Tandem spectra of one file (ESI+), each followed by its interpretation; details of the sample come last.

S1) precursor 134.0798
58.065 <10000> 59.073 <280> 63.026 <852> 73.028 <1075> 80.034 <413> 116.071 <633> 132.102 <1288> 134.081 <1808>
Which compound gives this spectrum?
Composition C5H12NO3+; not identified further. Estimated probability 1.00. Elutes at 48 s.
Peak formulas, by exact mass: 58.065 C3H8N+ (C2H4O3 lost); 73.028 C3H5O2+ (C2H7NO lost); 80.034 CH6NO3+ (C4H6 lost); 116.071 C5H10NO2+ (H2O lost); 134.081 precursor

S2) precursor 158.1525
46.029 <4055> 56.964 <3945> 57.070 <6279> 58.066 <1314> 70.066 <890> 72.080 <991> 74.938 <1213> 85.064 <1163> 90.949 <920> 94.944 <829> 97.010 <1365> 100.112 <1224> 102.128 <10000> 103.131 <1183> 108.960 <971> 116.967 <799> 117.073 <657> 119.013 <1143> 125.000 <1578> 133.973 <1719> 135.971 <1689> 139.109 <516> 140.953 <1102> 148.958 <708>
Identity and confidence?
Composition C9H20NO+; not identified further. Estimated probability 0.92. Elutes at 436 s.
Peak formulas, by exact mass: 46.029 CH4NO+; 57.070 C4H9+; 58.066 C3H8N+; 70.066 C4H8N+ (C5H12O lost); 72.080 C4H10N+ (C5H10O lost); 85.064 C5H9O+ (C4H11N lost); 100.112 C6H14N+ (C3H6O lost); 102.128 C6H16N+ (C3H4O lost)
Possible structures for C9H19NO [M+H]+ (probability): 0.16 2,2,6,6-Tetramethyl-4-piperidinol, CC1(C)CC(O)CC(C)(C)N1; 0.08 3-[butyl(ethyl)amino]prop-1-en-1-ol, CCCCN(CC)CC=CO; 0.76 none of these

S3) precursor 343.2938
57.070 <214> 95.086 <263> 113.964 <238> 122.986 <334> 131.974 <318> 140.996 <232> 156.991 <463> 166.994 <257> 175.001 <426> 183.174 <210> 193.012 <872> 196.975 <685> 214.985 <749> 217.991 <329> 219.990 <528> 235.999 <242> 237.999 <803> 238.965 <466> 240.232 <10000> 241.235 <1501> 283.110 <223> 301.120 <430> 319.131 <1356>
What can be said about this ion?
Composition C19H39N2O3+; not identified further. Estimated probability 1.00. Elutes at 446 s.
Peak formulas, by exact mass: 240.232 C15H30NO+

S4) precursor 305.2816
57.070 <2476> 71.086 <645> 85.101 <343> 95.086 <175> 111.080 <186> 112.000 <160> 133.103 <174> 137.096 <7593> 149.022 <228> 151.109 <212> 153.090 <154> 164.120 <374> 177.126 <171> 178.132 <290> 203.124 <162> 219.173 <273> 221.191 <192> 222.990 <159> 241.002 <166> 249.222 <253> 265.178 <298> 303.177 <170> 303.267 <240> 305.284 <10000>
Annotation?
Best ion formula, uncertain: C21H37O+. Estimated probability 0.79. Elutes at 463 s.
Peak formulas, by exact mass: 57.070 C4H9+; 71.086 C5H11+; 85.101 C6H13+; 137.096 C9H13O+; 305.284 precursor

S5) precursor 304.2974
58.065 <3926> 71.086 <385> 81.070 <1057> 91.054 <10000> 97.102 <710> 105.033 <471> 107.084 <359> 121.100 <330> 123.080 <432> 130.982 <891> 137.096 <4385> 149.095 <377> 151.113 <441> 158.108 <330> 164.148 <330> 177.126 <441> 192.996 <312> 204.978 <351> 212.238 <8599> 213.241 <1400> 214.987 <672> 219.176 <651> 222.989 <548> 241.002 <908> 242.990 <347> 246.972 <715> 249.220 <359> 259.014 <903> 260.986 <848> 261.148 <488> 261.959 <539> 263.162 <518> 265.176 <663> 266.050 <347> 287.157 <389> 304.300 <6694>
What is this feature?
Composition C21H38N+; not identified further. Estimated probability 1.00. Elutes at 490 s.
Peak formulas, by exact mass: 58.065 C3H8N+; 81.070 C6H9+; 91.054 C7H7+; 97.102 C7H13+; 212.238 C14H30N+ (C7H8 lost); 304.300 precursor

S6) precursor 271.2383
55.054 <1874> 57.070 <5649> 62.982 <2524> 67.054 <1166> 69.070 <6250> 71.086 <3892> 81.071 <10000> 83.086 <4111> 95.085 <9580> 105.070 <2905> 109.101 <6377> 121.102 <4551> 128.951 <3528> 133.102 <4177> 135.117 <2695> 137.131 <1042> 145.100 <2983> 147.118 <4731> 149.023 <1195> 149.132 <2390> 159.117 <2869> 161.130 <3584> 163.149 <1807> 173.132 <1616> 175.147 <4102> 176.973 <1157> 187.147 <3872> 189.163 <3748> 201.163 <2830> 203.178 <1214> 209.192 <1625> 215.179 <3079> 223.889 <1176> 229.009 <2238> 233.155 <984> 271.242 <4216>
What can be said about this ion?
Composition C20H31+; not identified further. Estimated probability 1.00. Elutes at 503 s.
Peak formulas, by exact mass: 55.054 C4H7+; 57.070 C4H9+; 67.054 C5H7+; 69.070 C5H9+; 71.086 C5H11+; 81.071 C6H9+; 83.086 C6H11+; 95.085 C7H11+; 105.070 C8H9+; 109.101 C8H13+; 121.102 C9H13+; 133.102 C10H13+; 135.117 C10H15+; 147.118 C11H15+; 149.132 C11H17+; 159.117 C12H15+; 163.149 C12H19+; 173.132 C13H17+ (C7H14 lost); 187.147 C14H19+ (C6H12 lost); 189.163 C14H21+ (C6H10 lost); 201.163 C15H21+ (C5H10 lost); 215.179 C16H23+ (C4H8 lost); 271.242 precursor

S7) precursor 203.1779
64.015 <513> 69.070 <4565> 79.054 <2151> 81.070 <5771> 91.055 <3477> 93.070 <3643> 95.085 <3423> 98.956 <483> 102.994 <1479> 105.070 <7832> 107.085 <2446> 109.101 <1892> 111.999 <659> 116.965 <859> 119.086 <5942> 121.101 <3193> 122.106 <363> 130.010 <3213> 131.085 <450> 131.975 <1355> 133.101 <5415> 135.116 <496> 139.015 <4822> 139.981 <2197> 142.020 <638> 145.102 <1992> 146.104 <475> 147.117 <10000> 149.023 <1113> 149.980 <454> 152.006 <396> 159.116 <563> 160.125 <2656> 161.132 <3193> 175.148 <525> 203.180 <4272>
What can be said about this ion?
Composition C15H23+; not identified further. Estimated probability 1.00. Elutes at 512 s.
Peak formulas, by exact mass: 69.070 C5H9+; 79.054 C6H7+; 81.070 C6H9+; 91.055 C7H7+; 93.070 C7H9+; 95.085 C7H11+; 105.070 C8H9+ (C7H14 lost); 107.085 C8H11+ (C7H12 lost); 109.101 C8H13+ (C7H10 lost); 119.086 C9H11+ (C6H12 lost); 121.101 C9H13+ (C6H10 lost); 131.085 C10H11+ (C5H12 lost); 133.101 C10H13+ (C5H10 lost); 135.116 C10H15+ (C5H8 lost); 145.102 C11H13+ (C4H10 lost); 147.117 C11H15+ (C4H8 lost); 160.125 C12H16+•; 161.132 C12H17+ (C3H6 lost); 175.148 C13H19+ (C2H4 lost); 203.180 precursor

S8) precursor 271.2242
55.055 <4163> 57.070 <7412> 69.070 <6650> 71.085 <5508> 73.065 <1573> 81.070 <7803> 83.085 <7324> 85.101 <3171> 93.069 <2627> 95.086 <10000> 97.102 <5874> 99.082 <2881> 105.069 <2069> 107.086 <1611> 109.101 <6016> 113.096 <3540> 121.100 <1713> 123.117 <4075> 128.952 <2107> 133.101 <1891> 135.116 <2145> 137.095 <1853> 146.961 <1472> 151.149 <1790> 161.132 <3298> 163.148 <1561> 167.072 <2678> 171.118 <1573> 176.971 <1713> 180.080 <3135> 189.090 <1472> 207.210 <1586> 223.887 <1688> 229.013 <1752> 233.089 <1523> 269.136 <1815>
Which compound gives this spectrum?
Composition C16H31O3+; not identified further. Estimated probability 0.99. Elutes at 524 s.
Peak formulas, by exact mass: 55.055 C4H7+; 57.070 C4H9+; 69.070 C5H9+; 71.085 C5H11+; 73.065 C4H9O+; 81.070 C6H9+; 83.085 C6H11+; 85.101 C6H13+; 93.069 C7H9+; 95.086 C7H11+; 97.102 C7H13+; 107.086 C8H11+; 109.101 C8H13+; 113.096 C7H13O+; 121.100 C9H13+; 123.117 C9H15+; 133.101 C10H13+; 135.116 C10H15+; 207.210 C15H27+ (CH2O2 + H2O lost)
Possible structures for C16H30O3 [M+H]+ (probability): 0.23 9-Oxohexadecanoic acid, CCCCCCCC(=O)CCCCCCCC(=O)O; 0.05 10-keto palmitic acid, CCCCCCC(=O)CCCCCCCCC(=O)O; 0.72 none of these

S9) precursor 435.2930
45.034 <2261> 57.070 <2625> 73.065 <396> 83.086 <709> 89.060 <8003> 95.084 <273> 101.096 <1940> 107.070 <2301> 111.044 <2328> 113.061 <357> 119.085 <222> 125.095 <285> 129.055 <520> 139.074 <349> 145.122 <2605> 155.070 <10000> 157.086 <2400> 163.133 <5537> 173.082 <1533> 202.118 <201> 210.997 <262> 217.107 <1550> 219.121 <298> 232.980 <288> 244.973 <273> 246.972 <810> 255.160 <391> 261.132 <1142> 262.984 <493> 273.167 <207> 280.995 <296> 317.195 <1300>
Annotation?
Level 2: Bis[2-(2-butoxyethoxy)ethyl] hexandioate | C22H42O8 | [M+H]+ | CCCCOCCOCCOC(=O)CCCCC(=O)OCCOCCOCCCC. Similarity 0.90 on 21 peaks. Elutes at 529 s.
Peak formulas, by exact mass: 57.070 C4H9+; 73.065 C4H9O+; 83.086 C6H11+; 89.060 C4H9O2+; 101.096 C6H13O+; 107.070 C4H11O3+; 111.044 C6H7O2+; 113.061 C6H9O2+; 129.055 C6H9O3+; 139.074 C8H11O2+; 145.122 C8H17O2+; 155.070 C8H11O3+; 157.086 C8H13O3+; 163.133 C8H19O3+; 217.107 C10H17O5+; 261.132 C12H21O6+; 317.195 C16H29O6+

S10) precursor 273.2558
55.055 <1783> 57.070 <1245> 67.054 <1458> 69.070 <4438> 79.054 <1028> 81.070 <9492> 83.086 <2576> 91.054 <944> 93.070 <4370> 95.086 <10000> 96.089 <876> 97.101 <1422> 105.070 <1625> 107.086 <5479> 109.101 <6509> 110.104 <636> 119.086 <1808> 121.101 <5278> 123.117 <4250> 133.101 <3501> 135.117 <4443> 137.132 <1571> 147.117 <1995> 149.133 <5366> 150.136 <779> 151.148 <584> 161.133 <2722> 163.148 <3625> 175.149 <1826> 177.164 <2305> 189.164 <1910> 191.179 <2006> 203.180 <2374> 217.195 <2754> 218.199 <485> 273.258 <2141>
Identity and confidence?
Composition C20H33+; not identified further. Estimated probability 1.00. Elutes at 573 s.
Peak formulas, by exact mass: 55.055 C4H7+; 57.070 C4H9+; 67.054 C5H7+; 69.070 C5H9+; 79.054 C6H7+; 81.070 C6H9+; 83.086 C6H11+; 91.054 C7H7+; 93.070 C7H9+; 95.086 C7H11+; 97.101 C7H13+; 105.070 C8H9+; 107.086 C8H11+; 109.101 C8H13+; 119.086 C9H11+; 121.101 C9H13+; 123.117 C9H15+; 133.101 C10H13+; 135.117 C10H15+; 137.132 C10H17+; 147.117 C11H15+; 149.133 C11H17+; 151.148 C11H19+; 161.133 C12H17+; 163.148 C12H19+; 175.149 C13H19+ (C7H14 lost); 177.164 C13H21+ (C7H12 lost); 189.164 C14H21+ (C6H12 lost); 191.179 C14H23+ (C6H10 lost); 203.180 C15H23+ (C5H10 lost); 217.195 C16H25+ (C4H8 lost); 273.258 precursor

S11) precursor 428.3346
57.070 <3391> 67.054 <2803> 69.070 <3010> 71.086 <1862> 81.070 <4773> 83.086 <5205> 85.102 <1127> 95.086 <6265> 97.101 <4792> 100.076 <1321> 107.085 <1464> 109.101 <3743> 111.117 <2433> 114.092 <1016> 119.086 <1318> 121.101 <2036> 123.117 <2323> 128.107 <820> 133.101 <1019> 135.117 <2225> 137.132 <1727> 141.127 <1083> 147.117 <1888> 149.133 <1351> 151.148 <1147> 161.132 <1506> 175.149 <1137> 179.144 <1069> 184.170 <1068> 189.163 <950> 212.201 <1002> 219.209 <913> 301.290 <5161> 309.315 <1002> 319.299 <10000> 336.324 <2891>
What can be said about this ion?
Composition C24H46NO5+; not identified further. Estimated probability 0.98. Elutes at 585 s.
Peak formulas, by exact mass: 57.070 C4H9+; 67.054 C5H7+; 69.070 C5H9+; 71.086 C5H11+; 81.070 C6H9+; 83.086 C6H11+; 85.102 C6H13+; 95.086 C7H11+; 97.101 C7H13+; 107.085 C8H11+; 109.101 C8H13+; 111.117 C8H15+; 119.086 C9H11+; 121.101 C9H13+; 123.117 C9H15+; 133.101 C10H13+; 135.117 C10H15+; 137.132 C10H17+; 141.127 C9H17O+; 147.117 C11H15+; 149.133 C11H17+; 151.148 C11H19+; 161.132 C12H17+; 175.149 C13H19+; 179.144 C12H19O+; 184.170 C11H22NO+; 189.163 C14H21+; 212.201 C13H26NO+; 301.290 C22H37+; 309.315 C21H41O+; 319.299 C22H39O+; 336.324 C22H42NO+ (C2H4O4 lost)

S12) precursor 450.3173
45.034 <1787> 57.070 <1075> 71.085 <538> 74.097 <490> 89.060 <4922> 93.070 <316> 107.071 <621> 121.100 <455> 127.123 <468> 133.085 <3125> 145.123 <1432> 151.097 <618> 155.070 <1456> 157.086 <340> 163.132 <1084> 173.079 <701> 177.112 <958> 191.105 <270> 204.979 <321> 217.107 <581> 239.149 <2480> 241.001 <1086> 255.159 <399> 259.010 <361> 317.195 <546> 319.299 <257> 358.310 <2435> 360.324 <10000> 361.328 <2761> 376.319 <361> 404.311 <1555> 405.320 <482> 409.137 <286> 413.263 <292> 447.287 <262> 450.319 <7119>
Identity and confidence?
Composition C24H45NNaO5+; not identified further. This ion alone may not settle the call. Estimated probability 0.93. Elutes at 586 s.
Peak formulas, by exact mass: 45.034 C2H5O+; 57.070 C4H9+; 71.085 C5H11+; 74.097 C4H12N+; 107.071 C4H11O3+; 145.123 C8H17O2+; 151.097 C6H15O4+; 155.070 C8H11O3+; 163.132 C8H19O3+; 173.079 C6H14NaO4+; 217.107 C10H17O5+; 360.324 C22H43NNaO+ (C2H2O4 lost); 450.319 precursor

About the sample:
Organism or sample type: Taonia atomaria
MS platform: LCMS-qTOF
Preparation in this study: Algal surface extracted for 5 seconds with methanol; analysed by LC-qTOF mass spectrometry.
Sample: extract: methanol, 5 s surface rinse; material: algal surface extract
Title: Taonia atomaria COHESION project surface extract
Keywords: Seaweed, Surface, Brown algae, Surface metabolites
Repository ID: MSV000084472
